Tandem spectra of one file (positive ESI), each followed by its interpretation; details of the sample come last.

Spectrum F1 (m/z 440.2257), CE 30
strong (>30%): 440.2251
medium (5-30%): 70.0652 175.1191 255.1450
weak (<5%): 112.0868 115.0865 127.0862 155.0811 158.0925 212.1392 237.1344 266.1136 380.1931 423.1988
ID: C18H30N7O6+; most likely C18H29N7O6 as [M+H]+. No structure assigned. Class: Polypeptides. It comes off at 93 s.
Chance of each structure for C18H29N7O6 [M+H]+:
N=C(N)NCCCC(NC(=O)C1CCCN1C(=O)CNC(=O)C1CCC(=O)N1)C(=O)O (in silico) 0.11
other 0.89
Peak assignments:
70.0652 = C4H8N+
112.0868 = C5H10N3+
115.0865 = C5H11N2O+
127.0862 = C6H11N2O+
155.0811 = C7H11N2O2+
158.0925 = C6H12N3O2+
175.1191 = C6H15N4O2+
212.1392 = C10H18N3O2+
237.1344 = C11H17N4O2+
255.1450 = C11H19N4O3+
266.1136 = C12H16N3O4+
380.1931 = C17H26N5O5+
423.1988 = C18H27N6O6+
440.2251 = C18H30N7O6+ (precursor)

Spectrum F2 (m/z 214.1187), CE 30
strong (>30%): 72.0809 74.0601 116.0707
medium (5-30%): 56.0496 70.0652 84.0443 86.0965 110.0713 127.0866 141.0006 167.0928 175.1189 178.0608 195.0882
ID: The ion is C9H16N3O3+. It comes off at 95 s.
Peak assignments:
56.0496 = C3H6N+
70.0652 = C4H8N+
72.0809 = C4H10N+
74.0601 = C3H8NO+
84.0443 = C4H6NO+
86.0965 = C5H12N+
110.0713 = C5H8N3+
116.0707 = C5H10NO2+
127.0866 = C6H11N2O+

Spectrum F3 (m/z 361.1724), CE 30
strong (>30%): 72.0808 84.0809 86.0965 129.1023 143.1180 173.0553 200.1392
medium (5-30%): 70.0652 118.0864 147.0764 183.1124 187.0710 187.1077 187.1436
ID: C14H25N4O7+; most likely C14H24N4O7 as [M+H]+. No structure assigned. It comes off at 96 s.
Peak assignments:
70.0652 = C4H8N+
72.0808 = C4H10N+
84.0809 = C5H10N+
86.0965 = C5H12N+
118.0864 = C5H12NO2+
129.1023 = C6H13N2O+
143.1180 = C7H15N2O+
147.0764 = C5H11N2O3+
173.0553 = C6H9N2O4+
183.1124 = C9H15N2O2+
187.0710 = C7H11N2O4+
187.1077 = C8H15N2O3+
187.1436 = C9H19N2O2+
200.1392 = C9H18N3O2+

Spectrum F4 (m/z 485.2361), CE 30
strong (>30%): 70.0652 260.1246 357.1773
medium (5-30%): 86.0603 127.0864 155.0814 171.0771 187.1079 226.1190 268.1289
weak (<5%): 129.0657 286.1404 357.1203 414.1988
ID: C20H33N6O8+; most likely C20H32N6O8 as [M+H]+. No structure assigned. Class: Polypeptides. It comes off at 95 s.
Peak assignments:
70.0652 = C4H8N+
86.0603 = C4H8NO+
127.0864 = C6H11N2O+
155.0814 = C7H11N2O2+
171.0771 = C7H11N2O3+
187.1079 = C8H15N2O3+
226.1190 = C10H16N3O3+
260.1246 = C10H18N3O5+
268.1289 = C12H18N3O4+
357.1773 = C15H25N4O6+

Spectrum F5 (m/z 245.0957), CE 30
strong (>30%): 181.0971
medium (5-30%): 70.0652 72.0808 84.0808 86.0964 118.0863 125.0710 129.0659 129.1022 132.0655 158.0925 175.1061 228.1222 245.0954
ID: C10H17N2O3S+; most likely C10H16N2O3S as [M+H]+. No structure assigned. Class: Carboxylic acids and derivatives. It comes off at 96 s.
Chance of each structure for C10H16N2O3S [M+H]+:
Cyclo(L-Pro-OMet), C[S+]([O-])CCC1NC(=O)C2CCCN2C1=O 0.24
other 0.76
Peak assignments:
70.0652 = C4H8N+
72.0808 = C4H10N+
84.0808 = C5H10N+
86.0964 = C5H12N+
118.0863 = C5H12NO2+
125.0710 = C6H9N2O+
129.0659 = C5H9N2O2+
129.1022 = C6H13N2O+
132.0655 = C5H10NO3+
181.0971 = C9H13N2O2+
245.0954 = C10H17N2O3S+ (precursor)

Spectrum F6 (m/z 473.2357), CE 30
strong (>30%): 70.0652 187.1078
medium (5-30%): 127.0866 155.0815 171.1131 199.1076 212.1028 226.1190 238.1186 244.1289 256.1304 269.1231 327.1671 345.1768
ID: C19H33N6O8+; most likely C19H32N6O8 as [M+H]+. No structure assigned. Class: Polypeptides. It comes off at 97 s.
Peak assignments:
70.0652 = C4H8N+
127.0866 = C6H11N2O+
155.0815 = C7H11N2O2+
171.1131 = C8H15N2O2+
187.1078 = C8H15N2O3+
199.1076 = C9H15N2O3+
212.1028 = C9H14N3O3+
226.1190 = C10H16N3O3+
238.1186 = C11H16N3O3+
244.1289 = C10H18N3O4+
269.1231 = C10H21O8+
327.1671 = C14H23N4O5+
345.1768 = C14H25N4O6+

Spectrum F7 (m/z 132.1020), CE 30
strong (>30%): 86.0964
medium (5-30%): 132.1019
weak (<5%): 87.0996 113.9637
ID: The ion is C6H14NO2+. Class: Carboxylic acids and derivatives. Possibly formed in the source. It comes off at 93 s.
Peak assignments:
86.0964 = C5H12N+
132.1019 = C6H14NO2+ (precursor)

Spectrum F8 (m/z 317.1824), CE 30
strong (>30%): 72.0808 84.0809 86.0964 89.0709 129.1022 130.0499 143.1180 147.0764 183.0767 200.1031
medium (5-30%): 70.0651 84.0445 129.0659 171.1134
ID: C13H25N4O5+; most likely C13H24N4O5 as [M+H]+. No structure assigned. It comes off at 96 s.
Peak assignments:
70.0651 = C4H8N+
72.0808 = C4H10N+
84.0445 = C4H6NO+
84.0809 = C5H10N+
86.0964 = C5H12N+
89.0709 = C3H9N2O+
129.0659 = C5H9N2O2+
129.1022 = C6H13N2O+
130.0499 = C5H8NO3+
143.1180 = C7H15N2O+
147.0764 = C5H11N2O3+
171.1134 = C8H15N2O2+
183.0767 = C8H11N2O3+
200.1031 = C8H14N3O3+

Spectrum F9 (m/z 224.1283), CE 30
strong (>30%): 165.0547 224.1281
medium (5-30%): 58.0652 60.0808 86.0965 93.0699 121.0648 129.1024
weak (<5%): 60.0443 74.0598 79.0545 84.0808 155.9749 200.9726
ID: The ion is C12H18NO3+. It comes off at 94 s.
Peak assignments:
58.0652 = C3H8N+
60.0443 = C2H6NO+
60.0808 = C3H10N+
74.0598 = C3H8NO+
79.0545 = C6H7+
84.0808 = C5H10N+
86.0965 = C5H12N+
93.0699 = C7H9+
121.0648 = C8H9O+
165.0547 = C9H9O3+
224.1281 = C12H18NO3+ (precursor)

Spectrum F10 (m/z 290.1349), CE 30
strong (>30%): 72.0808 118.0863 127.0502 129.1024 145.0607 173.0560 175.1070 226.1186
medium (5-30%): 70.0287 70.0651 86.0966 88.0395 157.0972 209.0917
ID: C11H20N3O6+; most likely C11H19N3O6 as [M+H]+. No structure assigned. Class: Polypeptides. It comes off at 93 s.
Chance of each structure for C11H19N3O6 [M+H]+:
Asp-Gly-Val, CC(C)C(NC(=O)CNC(=O)C(N)CC(=O)O)C(=O)O 0.43
other 0.57
Peak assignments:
70.0287 = C3H4NO+
70.0651 = C4H8N+
72.0808 = C4H10N+
86.0966 = C5H12N+
88.0395 = C3H6NO2+
118.0863 = C5H12NO2+
127.0502 = C5H7N2O2+
129.1024 = C6H13N2O+
145.0607 = C5H9N2O3+
157.0972 = C7H13N2O2+
173.0560 = C6H9N2O4+
175.1070 = C7H15N2O3+
209.0917 = C10H13N2O3+
226.1186 = C10H16N3O3+

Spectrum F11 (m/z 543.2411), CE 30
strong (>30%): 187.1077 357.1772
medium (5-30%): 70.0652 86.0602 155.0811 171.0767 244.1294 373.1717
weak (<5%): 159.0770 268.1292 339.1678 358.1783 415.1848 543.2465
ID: C22H35N6O10+; most likely C22H34N6O10 as [M+H]+. No structure assigned. It comes off at 95 s.
Peak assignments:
70.0652 = C4H8N+
86.0602 = C4H8NO+
155.0811 = C7H11N2O2+
171.0767 = C7H11N2O3+
187.1077 = C8H15N2O3+
244.1294 = C10H18N3O4+
357.1772 = C15H25N4O6+
373.1717 = C15H25N4O7+
543.2465 = C22H35N6O10+ (precursor)

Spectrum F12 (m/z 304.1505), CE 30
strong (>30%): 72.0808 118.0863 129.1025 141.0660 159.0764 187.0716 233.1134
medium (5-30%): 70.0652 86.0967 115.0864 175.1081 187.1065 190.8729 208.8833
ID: C12H22N3O6+; most likely C12H21N3O6 as [M+H]+. No structure assigned. It comes off at 96 s.
Peak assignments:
70.0652 = C4H8N+
72.0808 = C4H10N+
86.0967 = C5H12N+
115.0864 = C5H11N2O+
118.0863 = C5H12NO2+
129.1025 = C6H13N2O+
141.0660 = C6H9N2O2+
159.0764 = C6H11N2O3+
175.1081 = C7H15N2O3+
187.0716 = C7H11N2O4+
233.1134 = C9H17N2O5+

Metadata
Organism or sample type: Lacticaseibacillus casei
Mass spectrometer: Thermo Orbitrap Exploris 120
Treatment: hydrogen peroxide oxidative stress
Medium: MRS
Material: bacterial cells
Method: positive ion mode, reversed phase
Time: 2 hours
Genotype: wild type
Dose: 1.5 mM
Dataset: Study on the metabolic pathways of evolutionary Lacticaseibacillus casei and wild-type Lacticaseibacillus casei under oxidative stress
